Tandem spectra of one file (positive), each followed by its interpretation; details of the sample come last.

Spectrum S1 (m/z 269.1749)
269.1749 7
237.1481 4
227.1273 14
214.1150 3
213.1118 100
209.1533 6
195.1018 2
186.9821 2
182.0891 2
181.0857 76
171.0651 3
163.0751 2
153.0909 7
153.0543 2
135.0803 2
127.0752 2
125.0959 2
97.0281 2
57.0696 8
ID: Ion C15H25O4+, likely [M+H]+ of C15H24O4; structure open. Estimated probability 0.98. RT 16.3 min.
Peaks:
  269.1749 C15H25O4+ precursor
  227.1273 C12H19O4+
  213.1118 C11H17O4+
  209.1533 C13H21O2+
  181.0857 C10H13O3+
  153.0909 C9H13O2+
  57.0696 C4H9+

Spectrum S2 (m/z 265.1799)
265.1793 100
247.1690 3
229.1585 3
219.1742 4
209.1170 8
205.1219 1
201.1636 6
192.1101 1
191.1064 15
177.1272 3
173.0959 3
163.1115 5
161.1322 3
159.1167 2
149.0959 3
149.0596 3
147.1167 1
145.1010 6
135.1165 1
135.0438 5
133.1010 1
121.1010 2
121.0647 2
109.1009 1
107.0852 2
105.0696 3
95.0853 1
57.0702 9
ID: Ion formula C16H25O3+; adduct and structure open. Estimated probability 1.00. RT 16.6 min.
Peaks:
  265.1793 C16H25O3+ precursor
  247.1690 C16H23O2+
  229.1585 C16H21O+
  219.1742 C15H23O+
  209.1170 C12H17O3+
  205.1219 C13H17O2+
  201.1636 C15H21+
  191.1064 C12H15O2+
  177.1272 C12H17O+
  163.1115 C11H15O+
  161.1322 C12H17+
  159.1167 C12H15+
  149.0959 C10H13O+
  149.0596 C9H9O2+
  147.1167 C11H15+
  145.1010 C11H13+
  135.1165 C10H15+
  135.0438 C8H7O2+
  133.1010 C10H13+
  121.1010 C9H13+
  121.0647 C8H9O+
  109.1009 C8H13+
  107.0852 C8H11+
  105.0696 C8H9+
  95.0853 C7H11+
  57.0702 C4H9+

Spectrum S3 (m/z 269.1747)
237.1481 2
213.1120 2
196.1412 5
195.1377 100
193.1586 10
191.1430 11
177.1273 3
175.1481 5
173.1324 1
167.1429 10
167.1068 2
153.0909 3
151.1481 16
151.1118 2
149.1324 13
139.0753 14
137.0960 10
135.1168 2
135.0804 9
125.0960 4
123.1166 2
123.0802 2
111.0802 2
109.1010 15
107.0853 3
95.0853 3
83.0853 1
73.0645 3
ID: Ion C15H25O4+, likely [M+H]+ of C15H24O4; structure open. Estimated probability 0.91. RT 16.6 min.
Peaks:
  195.1377 C12H19O2+
  193.1586 C13H21O+
  191.1430 C13H19O+
  175.1481 C13H19+
  167.1429 C11H19O+
  151.1481 C11H19+
  149.1324 C11H17+
  139.0753 C8H11O2+
  137.0960 C9H13O+
  135.0804 C9H11O+
  125.0960 C8H13O+
  109.1010 C8H13+

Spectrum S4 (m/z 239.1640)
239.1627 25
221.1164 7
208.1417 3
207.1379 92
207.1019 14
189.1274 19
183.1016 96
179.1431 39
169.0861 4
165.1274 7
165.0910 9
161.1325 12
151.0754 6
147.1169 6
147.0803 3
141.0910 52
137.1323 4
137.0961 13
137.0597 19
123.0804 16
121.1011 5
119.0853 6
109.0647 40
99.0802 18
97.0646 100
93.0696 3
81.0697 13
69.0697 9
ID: Ion formula C14H23O3+; adduct and structure open. Estimated probability 0.98. RT 16.4 min.
Peaks:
  239.1627 C14H23O3+ precursor
  207.1379 C13H19O2+
  189.1274 C13H17O+
  183.1016 C10H15O3+
  179.1431 C12H19O+
  169.0861 C9H13O3+
  165.1274 C11H17O+
  165.0910 C10H13O2+
  161.1325 C12H17+
  151.0754 C9H11O2+
  147.1169 C11H15+
  141.0910 C8H13O2+
  137.0961 C9H13O+
  137.0597 C8H9O2+
  123.0804 C8H11O+
  121.1011 C9H13+
  119.0853 C9H11+
  109.0647 C7H9O+
  99.0802 C6H11O+
  97.0646 C6H9O+
  81.0697 C6H9+
  69.0697 C5H9+

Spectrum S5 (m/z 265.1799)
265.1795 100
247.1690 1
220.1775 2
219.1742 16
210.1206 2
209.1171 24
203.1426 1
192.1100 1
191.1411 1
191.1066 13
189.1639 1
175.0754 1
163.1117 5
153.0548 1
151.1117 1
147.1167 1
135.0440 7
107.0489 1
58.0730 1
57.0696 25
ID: Ion formula C16H25O3+; adduct and structure open. Estimated probability 1.00. RT 16.5 min.
Peaks:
  265.1795 C16H25O3+ precursor
  247.1690 C16H23O2+
  219.1742 C15H23O+
  209.1171 C12H17O3+
  191.1066 C12H15O2+
  189.1639 C14H21+
  163.1117 C11H15O+
  135.0440 C8H7O2+
  57.0696 C4H9+

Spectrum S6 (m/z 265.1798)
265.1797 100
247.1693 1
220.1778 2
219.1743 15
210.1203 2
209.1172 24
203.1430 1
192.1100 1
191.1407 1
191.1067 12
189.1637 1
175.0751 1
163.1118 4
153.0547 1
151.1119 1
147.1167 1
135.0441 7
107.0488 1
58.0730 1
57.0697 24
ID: Ion formula C16H25O3+; adduct and structure open. Estimated probability 1.00. RT 16.5 min.
Peaks:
  265.1797 C16H25O3+ precursor
  247.1693 C16H23O2+
  219.1743 C15H23O+
  209.1172 C12H17O3+
  191.1067 C12H15O2+
  189.1637 C14H21+
  163.1118 C11H15O+
  135.0441 C8H7O2+
  57.0697 C4H9+

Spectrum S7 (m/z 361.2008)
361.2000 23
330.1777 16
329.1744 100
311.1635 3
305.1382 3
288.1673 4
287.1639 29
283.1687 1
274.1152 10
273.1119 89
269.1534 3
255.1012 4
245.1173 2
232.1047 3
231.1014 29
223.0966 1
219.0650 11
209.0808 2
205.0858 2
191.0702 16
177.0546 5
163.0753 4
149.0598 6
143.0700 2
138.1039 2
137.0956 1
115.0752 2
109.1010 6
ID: Ion formula C21H29O5+; adduct and structure open. Estimated probability 1.00. RT 16.4 min.
Peaks:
  361.2000 C21H29O5+ precursor
  329.1744 C20H25O4+
  287.1639 C18H23O3+
  273.1119 C16H17O4+
  231.1014 C14H15O3+
  219.0650 C12H11O4+
  191.0702 C11H11O3+
  177.0546 C10H9O3+
  163.0753 C10H11O2+
  149.0598 C9H9O2+
  109.1010 C8H13+

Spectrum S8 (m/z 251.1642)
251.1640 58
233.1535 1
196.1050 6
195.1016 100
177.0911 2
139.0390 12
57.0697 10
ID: Ion formula C15H23O3+; adduct and structure open. Likely class: Benzene and substituted derivatives. Estimated probability 1.00. RT 16.6 min.
Peaks:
  251.1640 C15H23O3+ precursor
  195.1016 C11H15O3+
  139.0390 C7H7O3+
  57.0697 C4H9+

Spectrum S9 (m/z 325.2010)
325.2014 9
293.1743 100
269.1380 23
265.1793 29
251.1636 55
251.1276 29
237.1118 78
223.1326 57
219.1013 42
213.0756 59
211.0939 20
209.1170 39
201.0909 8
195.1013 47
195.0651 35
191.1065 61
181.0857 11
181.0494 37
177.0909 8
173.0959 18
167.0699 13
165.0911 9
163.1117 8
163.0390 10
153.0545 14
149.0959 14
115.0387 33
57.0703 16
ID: Ion formula C18H29O5+; adduct and structure open. Estimated probability 0.97. RT 16.6 min.
Peaks:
  325.2014 C18H29O5+ precursor
  293.1743 C17H25O4+
  269.1380 C14H21O5+
  265.1793 C16H25O3+
  251.1636 C15H23O3+
  251.1276 C14H19O4+
  237.1118 C13H17O4+
  223.1326 C13H19O3+
  213.0756 C10H13O5+
  209.1170 C12H17O3+
  195.1013 C11H15O3+
  195.0651 C10H11O4+
  191.1065 C12H15O2+
  181.0857 C10H13O3+
  181.0494 C9H9O4+
  177.0909 C11H13O2+
  173.0959 C12H13O+
  167.0699 C9H11O3+
  165.0911 C10H13O2+
  163.1117 C11H15O+
  163.0390 C9H7O3+
  153.0545 C8H9O3+
  149.0959 C10H13O+
  115.0387 C5H7O3+
  57.0703 C4H9+

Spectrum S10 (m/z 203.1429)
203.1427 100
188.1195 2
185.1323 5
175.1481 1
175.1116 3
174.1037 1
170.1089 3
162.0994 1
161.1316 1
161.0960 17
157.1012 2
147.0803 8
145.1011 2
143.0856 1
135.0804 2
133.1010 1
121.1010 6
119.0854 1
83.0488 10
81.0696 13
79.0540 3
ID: Ion formula C14H19O+; adduct and structure open. Estimated probability 1.00. RT 16.6 min.
Peaks:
  203.1427 C14H19O+ precursor
  188.1195 C13H16O+•
  185.1323 C14H17+
  175.1481 C13H19+
  175.1116 C12H15O+
  170.1089 C13H14+•
  161.0960 C11H13O+
  157.1012 C12H13+
  147.0803 C10H11O+
  145.1011 C11H13+
  135.0804 C9H11O+
  133.1010 C10H13+
  121.1010 C9H13+
  119.0854 C9H11+
  83.0488 C5H7O+
  81.0696 C6H9+
  79.0540 C6H7+

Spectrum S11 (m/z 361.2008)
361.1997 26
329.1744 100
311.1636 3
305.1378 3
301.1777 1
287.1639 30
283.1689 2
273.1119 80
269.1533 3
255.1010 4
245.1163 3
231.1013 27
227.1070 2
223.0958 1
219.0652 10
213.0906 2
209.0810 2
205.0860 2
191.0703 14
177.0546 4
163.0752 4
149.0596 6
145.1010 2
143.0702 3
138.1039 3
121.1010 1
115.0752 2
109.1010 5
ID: Ion formula C21H29O5+; adduct and structure open. Estimated probability 1.00. RT 16.4 min.
Peaks:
  361.1997 C21H29O5+ precursor
  329.1744 C20H25O4+
  287.1639 C18H23O3+
  273.1119 C16H17O4+
  231.1013 C14H15O3+
  219.0652 C12H11O4+
  191.0703 C11H11O3+
  149.0596 C9H9O2+
  109.1010 C8H13+

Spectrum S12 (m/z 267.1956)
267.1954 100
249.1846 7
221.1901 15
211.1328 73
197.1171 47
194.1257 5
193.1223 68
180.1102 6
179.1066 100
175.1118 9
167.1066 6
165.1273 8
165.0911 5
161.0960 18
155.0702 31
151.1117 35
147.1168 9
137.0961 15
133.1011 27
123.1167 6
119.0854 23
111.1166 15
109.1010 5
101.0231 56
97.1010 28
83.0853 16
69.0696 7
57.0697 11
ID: Ion formula C16H27O3+; adduct and structure open. Estimated probability 1.00. RT 16.5 min.
Peaks:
  267.1954 C16H27O3+ precursor
  249.1846 C16H25O2+
  221.1901 C15H25O+
  211.1328 C12H19O3+
  197.1171 C11H17O3+
  193.1223 C12H17O2+
  179.1066 C11H15O2+
  167.1066 C10H15O2+
  165.1273 C11H17O+
  165.0911 C10H13O2+
  155.0702 C8H11O3+
  151.1117 C10H15O+
  147.1168 C11H15+
  137.0961 C9H13O+
  133.1011 C10H13+
  123.1167 C9H15+
  119.0854 C9H11+
  111.1166 C8H15+
  109.1010 C8H13+
  101.0231 C4H5O3+
  97.1010 C7H13+
  83.0853 C6H11+
  69.0696 C5H9+
  57.0697 C4H9+

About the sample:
Sample origin: Ostreopsis
MS platform: LTQ Orbitrap Elite
Sample: extract: PPL solid phase extraction at pH 2; material: culture supernatant
Project: Non-targted LC-MS/MS of Ostreopsis exometabolome from culture PPL extracts and PLTX standard
